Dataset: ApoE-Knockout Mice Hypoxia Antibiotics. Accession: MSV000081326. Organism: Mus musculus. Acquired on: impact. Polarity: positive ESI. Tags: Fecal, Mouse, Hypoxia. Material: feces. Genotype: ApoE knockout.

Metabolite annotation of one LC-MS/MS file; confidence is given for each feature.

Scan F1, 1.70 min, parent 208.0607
Small, ≤ 10 %: 145.0462, 117.0540, 110.0627, 89.0389, 106.0640, 135.0647, 148.0381 [C8H6NO2+ (C2H4O2 lost)], 107.0499 [C7H7O+], 92.0492
Medium, 10–40 %: 144.0441 [C9H6NO+ (CH2O2 + H2O lost)], 116.0493, 134.0600 [C8H8NO+ (C2H2O3 lost)], 163.0579
Large, > 40 %: 162.0550 [C9H8NO2+ (CH2O2 lost)]
Interpretation: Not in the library, but it fragments like 2-oxo-1,2,3,4-tetrahydroquinoline-4-carboxylic acid (O=C1CC(C(=O)O)c2ccccc2N1) offset by +15.9949 = +O. Ion C10H10NO4+, neutral C10H9NO4. The formula is firmer than the structure.

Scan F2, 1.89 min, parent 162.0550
Small, ≤ 10 %: 145.0499, 126.0329, 98.0155, 134.0599, 135.0651, 100.0081, 67.9513, 99.0230, 90.0344
Medium, 10–40 %: 162.0541 [precursor], 89.0378 [C7H5+ (C2H3NO2 lost)], 117.0527
Large, > 40 %: 116.0492 [C8H6N+ (CH2O2 lost)], 144.0441 [C9H6NO+ (H2O lost)]
Interpretation: Likely formula C9H7NO2 ([M+H]+, ion C9H8NO2+). Estimated probability 0.97.
Candidates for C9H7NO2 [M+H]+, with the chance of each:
  0.13 2,8-Quinolinediol, O=c1ccc2cccc(O)c2[nH]1
  0.04 quinoline-2,6-diol, Oc1ccc2nc(O)ccc2c1
  0.04 Quinoline-4,8-diol, Oc1ccnc2c(O)cccc12
  0.79 none of these

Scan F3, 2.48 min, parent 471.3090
Medium, 10–40 %: 149.1335 [C11H17+], 107.0849 [C8H11+]
Large, > 40 %: 173.1327 [C13H17+], 159.1170 [C12H15+], 187.1484 [C14H19+], 161.1321 [C12H17+], 175.1478 [C13H19+], 145.1011 [C11H13+], 407.2942 [C28H39O2+ (CH2O2 + H2O lost)], 191.1439 [C13H19O+], 133.1010 [C10H13+], 163.1471 [C12H19+], 425.3021 [C28H41O3+ (CH2O2 lost)], 147.1162 [C11H15+]
Interpretation: Ion formula C29H43O5+; adduct and structure open. Estimated probability 1.00.

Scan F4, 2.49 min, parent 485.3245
Medium, 10–40 %: 159.1165 [C12H15+], 119.0844 [C9H11+], 133.1017 [C10H13+], 131.0854 [C10H11+], 407.2915 [C28H39O2+ (C2H6O3 lost)], 215.1455, 145.1010 [C11H13+]
Large, > 40 %: 191.1431 [C13H19O+], 187.1482 [C14H19+], 173.1330 [C13H17+], 175.1482 [C13H19+], 161.1323 [C12H17+], 193.1588 [C13H21O+], 147.1163 [C11H15+]
Interpretation: Likely formula C30H44O5 ([M+H]+, ion C30H45O5+). Estimated probability 0.84.

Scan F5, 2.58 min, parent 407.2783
Medium, 10–40 %: 135.1179 [C10H15+], 335.2382 [C24H31O+ (H8O4 lost)]
Large, > 40 %: 353.2487 [C24H33O2+ (3 H2O lost)], 159.1169 [C12H15+], 147.1160 [C11H15+], 121.1015 [C9H13+], 95.0865 [C7H11+], 145.1016 [C11H13+], 177.1272 [C12H17O+], 157.1018 [C12H13+], 105.0670, 119.0848 [C9H11+], 133.1020 [C10H13+], 175.1113 [C12H15O+]
Interpretation: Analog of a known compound (CC(CCC(=O)O)C1CCC2C3CC(=O)C4CC(=O)CCC4(C)C3CCC12C); mass difference +18.0106, +H2O. That gives C24H39O5+. Probably water added: a hydrated form, or a less dehydrated ion of the same compound; the site is not known. The scaffold is a hypothesis.

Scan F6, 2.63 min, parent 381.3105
Medium, 10–40 %: 292.2269 [C18H30NO2+ (C4H11NO lost)], 123.0781, 135.0758 [C4H11N2O3+], 147.0800 [C10H11O+], 164.0751, 149.0972 [C10H13O+], 247.2049 [C17H27O+], 364.3000
Large, > 40 %: 346.2741 [C22H36NO2+ (H2O + NH3 lost)], 151.0750 [C9H11O2+], 363.2981 [C22H39N2O2+ (H2O lost)], 163.0743 [C10H11O2+], 275.1982, 175.1126 [C12H15O+]
Interpretation: Tentative composition C22H41N2O3+. Estimated probability 0.55.

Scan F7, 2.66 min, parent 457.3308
Large, > 40 %: 187.1484 [C14H19+], 189.1630 [C14H21+], 147.1171 [C11H15+], 161.1317 [C12H17+], 173.1320 [C13H17+], 159.1167 [C12H15+], 119.0858 [C9H11+], 133.1004 [C10H13+], 175.1476 [C13H19+], 233.1526 [C15H21O2+], 201.1640 [C15H21+], 145.1011 [C11H13+], 135.1170 [C10H15+], 107.0856 [C8H11+]
Interpretation: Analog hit: Platanic acid | CC(=O)C1CCC2(C(=O)O)CCC3(C)C(CCC4C5(C)CCC(O)C(C)(C)C5CCC43C)C12 | [M+H]+ | delta -2.0157 | -H2. Ion C29H45O4+, neutral C29H44O4. The scaffold is a hypothesis.

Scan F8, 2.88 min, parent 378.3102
Small, ≤ 10 %: 105.0693 [C8H9+], 317.2930 [C21H37N2+ (CH3NO2 lost)], 175.1467, 240.2706, 135.1162 [C10H15+]
Medium, 10–40 %: 378.3104 [precursor], 306.2986, 95.0613 [C5H7N2+], 334.3194 [C21H40N3+ (CO2 lost)], 358.2829, 333.3016, 303.2788 [C20H35N2+ (C2H5NO2 lost)]
Large, > 40 %: 305.2940 [C20H37N2+ (C2H3NO2 lost)], 332.3059 [C21H38N3+ (CH2O2 lost)]
Interpretation: Likely formula C22H39N3O2 ([M+H]+, ion C22H40N3O2+). Estimated probability 0.92.
Candidates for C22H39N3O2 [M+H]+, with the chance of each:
  0.19 CCCCCCCCCCCCCCCC1NC(C(=O)O)Cc2[nH]cnc21 (in silico)
  0.81 none of these

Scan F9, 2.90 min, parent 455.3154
Large, > 40 %: 159.1166 [C12H15+], 145.1005 [C11H13+], 175.1483 [C13H19+], 201.1638 [C15H21+], 171.1155, 173.1324 [C13H17+], 187.1472 [C14H19+], 133.1022 [C10H13+], 185.1306, 147.1161 [C11H15+], 163.1479 [C12H19+], 189.1648 [C14H21+], 161.1321 [C12H17+], 199.1478 [C15H19+]
Interpretation: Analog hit: Asiatic Acid | CC1CCC2(C(=O)O)CCC3(C)C(=CCC4C5(C)CC(O)C(O)C(C)(CO)C5CCC43C)C2C1C | [M+H-H2O]+ | delta -16.0313 | -CH4. Ion formula C29H43O4+. Treat the relationship as a lead only.

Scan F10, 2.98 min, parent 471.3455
Large, > 40 %: 175.1471 [C13H19+], 161.1340, 187.1470 [C14H19+], 201.1637 [C15H21+], 159.1166 [C12H15+], 145.1015 [C11H13+], 453.3305, 173.1330 [C13H17+], 147.1156, 185.1343, 133.1011 [C10H13+], 205.1576 [C14H21O+], 221.1525 [C14H21O2+], 95.0861 [C7H11+]
Interpretation: Likely formula C30H46O4 ([M+H]+, ion C30H47O4+). Estimated probability 0.90.

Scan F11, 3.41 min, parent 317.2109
Medium, 10–40 %: 189.1270 [C13H17O+], 147.1152, 272.2083
Large, > 40 %: 317.2090 [precursor], 163.1122 [C11H15O+], 253.1940 [C19H25+ (CH2O2 + H2O lost)], 197.1313 [C15H17+], 149.0959 [C10H13O+], 215.1431 [C15H19O+], 271.2044 [C19H27O+ (CH2O2 lost)], 211.1467 [C16H19+], 161.1328 [C12H17+], 159.1168 [C12H15+], 229.1585 [C16H21O+ (C4H8O2 lost)]
Interpretation: Ion formula C20H29O3+; adduct and structure open. Estimated probability 1.00.

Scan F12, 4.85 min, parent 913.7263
Small, ≤ 10 %: 201.1663
Medium, 10–40 %: 245.1892 [C17H25O+], 440.3599, 421.3448 [C30H45O+], 457.3647 [C30H49O3+], 219.1745 [C15H23O+], 381.3116, 409.3460 [C29H45O+], 215.1785 [C16H23+], 207.1727, 175.1480 [C13H19+], 195.1748 [C13H23O+], 422.3501
Large, > 40 %: 439.3572 [C30H47O2+]
Interpretation: Ion formula C60H97O6+; adduct and structure open. Likely class: Prenol lipids. Estimated probability 0.93.

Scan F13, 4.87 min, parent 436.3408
Large, > 40 %: 161.1326 [C12H17+], 201.1640 [C15H21+], 107.0867 [C8H11+], 145.1017 [C11H13+], 159.1167 [C12H15+], 95.0848 [C7H11+], 121.1001 [C9H13+], 119.0852 [C9H11+], 149.1324 [C11H17+], 175.1485 [C13H19+], 105.0704 [C8H9+], 131.0857 [C10H11+], 177.1630 [C13H21+], 147.1163 [C11H15+]
Interpretation: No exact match. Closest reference: 12-Ketolithocholic acid, CC(CCC(=O)O)C1CCC2C3CCC4CC(O)CCC4(C)C3CC(=O)C12C ([M+NH4]+ 408.3108), shifted by +28.0313 (+C2H4). Ion C26H46NO4+, neutral C26H42O4. The scaffold is a hypothesis.

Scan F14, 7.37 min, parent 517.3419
Small, ≤ 10 %: 252.0488, 381.1762, 420.2330, 326.1244, 309.1158, 325.1208, 365.1771, 174.9948
Medium, 10–40 %: 308.1129, 364.1775, 419.2334 [C24H36O4P+ (C7H14 lost)]
Large, > 40 %: 363.1713 [C20H28O4P+], 307.1080 [C16H20O4P+], 251.0464 [C12H12O4P+]
Interpretation: Likely formula C31H49O4P ([M+H]+, ion C31H50O4P+). Estimated probability 0.93.
Candidates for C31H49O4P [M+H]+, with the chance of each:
  0.14 CC(C)OP(=O)(Oc1ccc(C(C)(C)C)cc1C(C)(C)C)Oc1ccc(C(C)(C)C)cc1C(C)(C)C (in silico)
  0.06 CCCOP(=O)(Oc1ccc(C(C)(C)C)cc1C(C)(C)C)Oc1ccc(C(C)(C)C)cc1C(C)(C)C (in silico)
  0.80 none of these
